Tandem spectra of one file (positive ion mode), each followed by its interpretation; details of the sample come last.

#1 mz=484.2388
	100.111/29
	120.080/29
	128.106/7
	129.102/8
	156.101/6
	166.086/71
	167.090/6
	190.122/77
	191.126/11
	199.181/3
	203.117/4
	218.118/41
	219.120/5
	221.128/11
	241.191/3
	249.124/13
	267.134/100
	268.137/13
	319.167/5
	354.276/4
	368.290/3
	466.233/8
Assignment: Likely formula C26H33N3O6 ([M+H]+, ion C26H34N3O6+). Confidence 0.99. Elutes at 7.2 min.
Peak assignments: 100.111: C6H14N+; 120.080: C8H10N+; 128.106: C7H14NO+; 156.101: C8H14NO2+; 166.086: C9H12NO2+; 190.122: C12H16NO+; 203.117: C12H15N2O+; 218.118: C13H16NO2+; 221.128: C12H17N2O2+; 319.167: C22H23O2+; 466.233: C26H32N3O5+

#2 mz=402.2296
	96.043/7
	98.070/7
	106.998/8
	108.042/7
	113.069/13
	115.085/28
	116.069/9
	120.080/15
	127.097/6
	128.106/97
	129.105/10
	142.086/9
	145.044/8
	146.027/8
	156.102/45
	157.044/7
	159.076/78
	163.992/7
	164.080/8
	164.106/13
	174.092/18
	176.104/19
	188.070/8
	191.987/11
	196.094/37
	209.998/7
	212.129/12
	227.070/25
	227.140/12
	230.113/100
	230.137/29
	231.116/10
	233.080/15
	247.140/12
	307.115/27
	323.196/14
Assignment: Likely formula C17H31N5O6 ([M+H]+, ion C17H32N5O6+). Confidence 0.91. Elutes at 4.2 min.
Chance of each structure for C17H31N5O6 [M+H]+: 10% Lipocitide 401.2, CC(=O)NC(CC(C)C)C(=O)NC(C)C(=O)NC(CCCNC(N)=O)C(=O)O; 90% none of these
Peak assignments: 98.070: C4H8N3+; 106.998: C2H3O5+; 113.069: C5H9N2O+; 116.069: C5H10NO2+; 120.080: C8H10N+; 127.097: C5H11N4+; 128.106: C7H14NO+; 142.086: C7H12NO2+; 156.102: C8H14NO2+; 157.044: C2H9N2O6+; 159.076: C6H11N2O3+; 164.080: C8H10N3O+; 164.106: C10H14NO+; 174.092: C11H12NO+; 188.070: C11H10NO2+; 212.129: C11H18NO3+; 230.113: C9H16N3O4+; 230.137: C11H20NO4+

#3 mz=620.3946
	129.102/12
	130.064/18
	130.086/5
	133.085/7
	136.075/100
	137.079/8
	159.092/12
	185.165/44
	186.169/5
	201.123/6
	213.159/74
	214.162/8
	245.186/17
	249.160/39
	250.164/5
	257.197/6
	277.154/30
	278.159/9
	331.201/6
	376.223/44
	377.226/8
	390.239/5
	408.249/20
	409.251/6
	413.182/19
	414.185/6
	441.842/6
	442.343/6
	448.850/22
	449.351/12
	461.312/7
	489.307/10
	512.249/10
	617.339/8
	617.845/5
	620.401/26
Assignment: Likely formula C32H53N5O7 ([M+H]+, ion C32H54N5O7+). Confidence 0.97. Elutes at 7.0 min.
Peak assignments: 130.064: C9H8N+; 130.086: C6H12NO2+; 136.075: C8H10NO+; 159.092: C10H11N2+; 185.165: C10H21N2O+; 201.123: C9H17N2O3+; 213.159: C11H21N2O2+; 257.197: C12H25N4O2+; 376.223: C20H30N3O4+; 390.239: C21H32N3O4+; 408.249: C21H34N3O5+; 442.343: C27H44N3O2+; 620.401: precursor

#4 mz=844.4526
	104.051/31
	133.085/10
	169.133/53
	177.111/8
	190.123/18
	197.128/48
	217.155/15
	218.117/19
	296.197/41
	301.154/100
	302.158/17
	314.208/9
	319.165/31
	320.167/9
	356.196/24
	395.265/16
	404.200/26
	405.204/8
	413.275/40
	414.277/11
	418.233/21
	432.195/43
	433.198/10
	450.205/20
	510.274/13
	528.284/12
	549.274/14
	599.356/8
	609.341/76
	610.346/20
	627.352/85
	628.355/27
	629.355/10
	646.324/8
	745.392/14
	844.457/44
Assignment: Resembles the [M+H]+ spectrum of xentrivalpeptide A (CC(C)C(NC(=O)Cc1ccccc1)C(=O)NC1C(=O)NC(Cc2ccccc2)C(=O)N2CCCC2C(=O)NC(C(C)C)C(=O)NC(C(C)C)C(=O)NC(C(C)C)C(=O)OC1C, m/z 860.4917); the precursor differs by -CH4. Likely C45H61N7O9, observed as [M+H]+. The formula is firmer than the structure. Elutes at 9.1 min.
Peak assignments: 169.133: C9H17N2O+; 190.123: C12H16NO+; 197.128: C10H17N2O2+; 218.117: C13H16NO2+; 844.457: precursor

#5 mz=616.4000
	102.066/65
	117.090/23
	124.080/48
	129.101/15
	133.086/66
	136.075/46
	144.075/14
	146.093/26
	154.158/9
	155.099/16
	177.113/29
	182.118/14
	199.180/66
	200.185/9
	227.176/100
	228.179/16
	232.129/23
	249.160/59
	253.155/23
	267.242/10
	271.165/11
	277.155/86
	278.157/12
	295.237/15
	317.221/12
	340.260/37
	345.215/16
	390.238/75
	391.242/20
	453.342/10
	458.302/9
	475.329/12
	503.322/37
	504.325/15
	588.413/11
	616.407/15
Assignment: Likely formula C33H53N5O6 ([M+H]+, ion C33H54N5O6+). Confidence 0.92. Elutes at 9.7 min.
Peak assignments: 102.066: C3H8N3O+; 117.090: C6H13O2+; 136.075: C8H10NO+; 144.075: C5H10N3O2+; 146.093: C5H12N3O2+; 154.158: C10H20N+; 182.118: C10H16NO2+; 199.180: C11H23N2O+; 232.129: C9H18N3O4+; 267.242: C16H31N2O+; 345.215: C20H29N2O3+; 390.238: C21H32N3O4+; 588.413: C32H54N5O5+; 616.407: precursor

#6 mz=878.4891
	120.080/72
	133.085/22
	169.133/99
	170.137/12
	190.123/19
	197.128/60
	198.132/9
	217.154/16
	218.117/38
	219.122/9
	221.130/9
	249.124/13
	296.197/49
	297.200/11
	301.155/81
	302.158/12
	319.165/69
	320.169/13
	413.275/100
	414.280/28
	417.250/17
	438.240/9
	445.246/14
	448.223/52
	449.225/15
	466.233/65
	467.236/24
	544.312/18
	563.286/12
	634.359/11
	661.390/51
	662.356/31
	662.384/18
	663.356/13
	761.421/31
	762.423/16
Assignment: Likely formula C46H67N7O10 ([M+H]+, ion C46H68N7O10+). Confidence 0.90. Elutes at 8.5 min.
Peak assignments: 120.080: C8H10N+; 169.133: C9H17N2O+; 190.123: C12H16NO+; 197.128: C10H17N2O2+; 217.154: C10H21N2O3+; 218.117: C13H16NO2+; 221.130: C17H17+

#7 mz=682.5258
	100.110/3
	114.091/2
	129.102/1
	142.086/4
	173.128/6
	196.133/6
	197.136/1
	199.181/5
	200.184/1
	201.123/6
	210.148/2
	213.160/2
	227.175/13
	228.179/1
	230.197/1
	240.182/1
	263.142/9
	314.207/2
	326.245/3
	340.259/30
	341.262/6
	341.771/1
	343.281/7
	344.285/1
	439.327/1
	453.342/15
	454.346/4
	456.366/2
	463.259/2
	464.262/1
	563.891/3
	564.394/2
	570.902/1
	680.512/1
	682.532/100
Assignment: Likely formula C34H67N9O5 ([M+H]+, ion C34H68N9O5+). Confidence 0.93. Elutes at 5.2 min.
Peak assignments: 100.110: C6H14N+; 114.091: C6H12NO+; 142.086: C7H12NO2+; 173.128: C8H17N2O2+; 196.133: C11H18NO2+; 199.181: C11H23N2O+; 201.123: C9H17N2O3+; 210.148: C12H20NO2+; 213.160: C11H21N2O2+; 227.175: C12H23N2O2+; 230.197: C10H24N5O+; 240.182: C11H22N5O+; 453.342: C24H45N4O4+; 682.532: precursor

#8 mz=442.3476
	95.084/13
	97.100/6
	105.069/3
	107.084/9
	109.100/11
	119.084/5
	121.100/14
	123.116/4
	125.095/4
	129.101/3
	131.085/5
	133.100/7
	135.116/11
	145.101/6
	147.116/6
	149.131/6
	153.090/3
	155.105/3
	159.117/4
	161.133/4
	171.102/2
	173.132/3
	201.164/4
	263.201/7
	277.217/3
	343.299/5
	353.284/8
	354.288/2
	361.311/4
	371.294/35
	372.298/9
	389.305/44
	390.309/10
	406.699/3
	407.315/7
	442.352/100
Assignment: Likely formula C25H44O5 ([M+NH4]+, ion C25H48NO5+). Confidence 0.78. Elutes at 7.4 min.
Peak assignments: 95.084: C7H11+; 97.100: C7H13+; 105.069: C8H9+; 107.084: C8H11+; 109.100: C8H13+; 119.084: C9H11+; 121.100: C9H13+; 123.116: C9H15+; 125.095: C8H13O+; 131.085: C10H11+; 133.100: C10H13+; 135.116: C10H15+; 145.101: C11H13+; 147.116: C11H15+; 149.131: C11H17+; 153.090: C9H13O2+; 155.105: C9H15O2+; 159.117: C12H15+; 161.133: C12H17+; 171.102: C9H15O3+; 173.132: C13H17+; 201.164: C15H21+; 343.299: C24H39O+; 353.284: C25H37O+; 361.311: C24H41O2+; 371.294: C25H39O2+; 389.305: C25H41O3+; 407.315: C25H43O4+; 442.352: precursor

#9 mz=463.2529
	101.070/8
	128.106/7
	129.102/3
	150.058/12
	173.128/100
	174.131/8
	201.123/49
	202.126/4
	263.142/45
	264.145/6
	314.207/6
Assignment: Likely formula C20H38N4O6S ([M+H]+, ion C20H39N4O6S+). Confidence 0.99. Elutes at 5.2 min.
Chance of each structure for C20H38N4O6S [M+H]+: 15% CSCCC(NC(=O)C(CC(C)C)NC(=O)C(NC(=O)C(N)C(C)O)C(C)C)C(=O)O (in silico); 5% CCC(C)C(NC(=O)C(NC(=O)C(N)C(C)O)C(C)C)C(=O)NC(CCSC)C(=O)O (in silico); 80% none of these
Peak assignments: 101.070: C4H9N2O+; 128.106: C7H14NO+; 150.058: C5H12NO2S+; 173.128: C8H17N2O2+; 201.123: C9H17N2O3+; 263.142: C11H23N2O3S+; 314.207: C15H28N3O4+

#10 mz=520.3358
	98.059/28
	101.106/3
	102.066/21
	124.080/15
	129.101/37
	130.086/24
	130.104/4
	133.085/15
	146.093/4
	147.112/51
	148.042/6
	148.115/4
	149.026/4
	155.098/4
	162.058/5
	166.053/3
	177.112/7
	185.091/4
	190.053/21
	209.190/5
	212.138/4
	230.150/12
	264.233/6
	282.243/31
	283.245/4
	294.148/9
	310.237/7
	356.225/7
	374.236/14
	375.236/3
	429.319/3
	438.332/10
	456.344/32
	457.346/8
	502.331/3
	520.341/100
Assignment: Likely formula C25H49N3O6S ([M+H]+, ion C25H50N3O6S+). Confidence 0.94. Elutes at 7.8 min.
Chance of each structure for C25H49N3O6S [M+H]+: 21% CCCCCCCCCCCC(O)CC(=O)NC(CCS(C)=O)C(=O)NC(CCCCN)C(=O)O (in silico); 79% none of these
Peak assignments: 98.059: C5H8NO+; 101.106: C5H13N2+; 102.066: C3H8N3O+; 130.086: C6H12NO2+; 147.112: C6H15N2O2+; 148.042: C5H10NO2S+; 149.026: C5H9O3S+; 162.058: C6H12NO2S+; 166.053: C5H12NO3S+; 185.091: C8H13N2O3+; 190.053: C7H12NO3S+; 209.190: C14H25O+; 212.138: C10H18N3O2+; 264.233: C17H30NO+; 282.243: C17H32NO2+; 294.148: C11H24N3O4S+; 310.237: C18H32NO3+; 356.225: C19H34NO3S+; 374.236: C19H36NO4S+; 375.236: C23H35O2S+; 429.319: C24H45O6+; 456.344: C24H46N3O5+; 502.331: C25H48N3O5S+; 520.341: precursor

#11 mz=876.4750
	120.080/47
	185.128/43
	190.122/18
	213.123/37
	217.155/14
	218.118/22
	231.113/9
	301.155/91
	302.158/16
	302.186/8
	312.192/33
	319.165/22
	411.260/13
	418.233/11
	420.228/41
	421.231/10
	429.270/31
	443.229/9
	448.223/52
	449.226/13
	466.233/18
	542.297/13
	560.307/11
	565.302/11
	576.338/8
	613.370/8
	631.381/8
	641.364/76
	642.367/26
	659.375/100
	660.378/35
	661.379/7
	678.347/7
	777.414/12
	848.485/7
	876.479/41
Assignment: Likely formula C46H65N7O10 ([M+H]+, ion C46H66N7O10+). Confidence 0.97. Elutes at 8.9 min.
Chance of each structure for C46H65N7O10 [M+H]+: 15% CC(C)C(NC(=O)Cc1ccccc1)C(=O)NC1C(=O)NC(Cc2ccccc2)C(=O)N2CC(O)CC2C(=O)NC(C(C)C)C(=O)NC(C(C)C)C(=O)NC(C(C)C)C(=O)OC1C (in silico); 85% none of these
Peak assignments: 120.080: C8H10N+; 185.128: C9H17N2O2+; 190.122: C12H16NO+; 213.123: C10H17N2O3+; 217.155: C10H21N2O3+; 218.118: C13H16NO2+; 777.414: C41H57N6O9+; 848.485: C45H66N7O9+; 876.479: precursor

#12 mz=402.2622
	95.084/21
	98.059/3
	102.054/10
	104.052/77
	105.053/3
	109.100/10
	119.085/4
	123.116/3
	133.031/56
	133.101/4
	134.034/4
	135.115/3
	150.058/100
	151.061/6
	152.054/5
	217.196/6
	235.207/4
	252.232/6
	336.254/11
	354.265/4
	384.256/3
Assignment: Likely formula C21H39NO4S ([M+H]+, ion C21H40NO4S+). Confidence 0.99. Elutes at 10.8 min.
Peak assignments: 95.084: C7H11+; 102.054: C4H8NO2+; 104.052: C4H10NS+; 109.100: C8H13+; 133.031: C5H9O2S+; 150.058: C5H12NO2S+; 252.232: C16H30NO+; 354.265: C20H36NO4+

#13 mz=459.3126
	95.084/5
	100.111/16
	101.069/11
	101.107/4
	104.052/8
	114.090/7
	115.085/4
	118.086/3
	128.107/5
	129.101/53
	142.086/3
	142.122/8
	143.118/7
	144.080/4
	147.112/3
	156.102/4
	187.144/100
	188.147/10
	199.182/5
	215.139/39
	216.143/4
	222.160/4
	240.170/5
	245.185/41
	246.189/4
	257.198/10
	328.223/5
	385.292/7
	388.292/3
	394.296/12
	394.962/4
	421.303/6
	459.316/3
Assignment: Likely formula C22H42N4O6 ([M+H]+, ion C22H43N4O6+). Confidence 0.91. Elutes at 6.1 min.
Peak assignments: 95.084: C7H11+; 100.111: C6H14N+; 101.069: C4H9N2O+; 101.107: C5H13N2+; 114.090: C6H12NO+; 128.107: C7H14NO+; 142.122: C8H16NO+; 143.118: C7H15N2O+; 156.102: C8H14NO2+; 187.144: C9H19N2O2+; 199.182: C11H23N2O+; 215.139: C10H19N2O3+; 240.170: C12H22N3O2+; 245.185: C12H25N2O3+; 257.198: C12H25N4O2+; 421.303: C19H41N4O6+; 459.316: precursor

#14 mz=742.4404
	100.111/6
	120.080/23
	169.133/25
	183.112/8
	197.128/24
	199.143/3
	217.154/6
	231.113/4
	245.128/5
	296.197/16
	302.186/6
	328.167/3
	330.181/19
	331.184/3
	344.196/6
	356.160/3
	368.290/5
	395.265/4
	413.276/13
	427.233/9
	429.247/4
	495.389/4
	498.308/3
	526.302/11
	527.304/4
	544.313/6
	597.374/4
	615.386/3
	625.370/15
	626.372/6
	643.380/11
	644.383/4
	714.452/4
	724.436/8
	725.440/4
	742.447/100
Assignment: Likely formula C38H59N7O8 ([M+H]+, ion C38H60N7O8+). Confidence 0.98. Elutes at 6.8 min.
Chance of each structure for C38H59N7O8 [M+H]+: 14% CC(C)C(N)C(=O)NC1C(=O)NC(Cc2ccccc2)C(=O)N2CCCC2C(=O)NC(C(C)C)C(=O)NC(C(C)C)C(=O)NC(C(C)C)C(=O)OC1C (in silico); 86% none of these
Peak assignments: 100.111: C6H14N+; 120.080: C8H10N+; 169.133: C9H17N2O+; 183.112: C9H15N2O2+; 197.128: C10H17N2O2+; 199.143: C10H19N2O2+; 217.154: C10H21N2O3+; 526.302: C28H40N5O5+; 544.313: C28H42N5O6+; 643.380: C33H51N6O7+; 714.452: C37H60N7O7+; 724.436: C38H58N7O7+; 742.447: precursor

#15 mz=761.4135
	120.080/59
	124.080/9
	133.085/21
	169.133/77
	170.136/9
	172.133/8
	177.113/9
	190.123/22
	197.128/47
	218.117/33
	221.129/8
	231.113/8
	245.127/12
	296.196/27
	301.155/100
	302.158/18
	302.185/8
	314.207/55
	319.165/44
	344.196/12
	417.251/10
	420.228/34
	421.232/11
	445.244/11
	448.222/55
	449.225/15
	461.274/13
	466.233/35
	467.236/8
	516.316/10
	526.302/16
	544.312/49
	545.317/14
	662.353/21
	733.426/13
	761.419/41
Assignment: Likely formula C41H56N6O8 ([M+H]+, ion C41H57N6O8+). Confidence 1.00. Elutes at 9.0 min.
Chance of each structure for C41H56N6O8 [M+H]+: 13% xentrivalpeptide Q, CC(C)C(NC(=O)Cc1ccccc1)C(=O)NC1C(=O)NC(Cc2ccccc2)C(=O)N2CCCC2C(=O)NC(C(C)C)C(=O)NC(C(C)C)C(=O)OC1C; 87% none of these
Peak assignments: 120.080: C8H10N+; 169.133: C9H17N2O+; 172.133: C9H18NO2+; 190.123: C12H16NO+; 197.128: C10H17N2O2+; 218.117: C13H16NO2+; 245.127: C14H17N2O2+; 302.185: C17H24N3O2+; 662.353: C36H48N5O7+; 733.426: C40H57N6O7+; 761.419: precursor

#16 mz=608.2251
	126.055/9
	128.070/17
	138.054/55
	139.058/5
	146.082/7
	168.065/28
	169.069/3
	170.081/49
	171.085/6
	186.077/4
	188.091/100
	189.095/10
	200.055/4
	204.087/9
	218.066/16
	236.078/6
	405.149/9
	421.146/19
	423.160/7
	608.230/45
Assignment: Ion formula C24H38N3O15+; adduct and structure open. Confidence 0.95. Elutes at 3.4 min.
Peak assignments: 126.055: C6H8NO2+; 128.070: C6H10NO2+; 138.054: C7H8NO2+; 146.082: C6H12NO3+; 168.065: C8H10NO3+; 170.081: C8H12NO3+; 188.091: C8H14NO4+; 204.087: C8H14NO5+; 218.066: C8H12NO6+; 405.149: C16H25N2O10+; 608.230: precursor

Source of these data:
Sample origin: Photorhabdus or Xenorhabdus
Mass spectrometer: impact
Preparation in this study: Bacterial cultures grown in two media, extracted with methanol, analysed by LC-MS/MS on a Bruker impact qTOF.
Method: Bruker impact qTOF LC-MS/MS
Extract: methanol
Material: bacterial culture extract
Dataset: PhotoXeno Thai screen
Tags: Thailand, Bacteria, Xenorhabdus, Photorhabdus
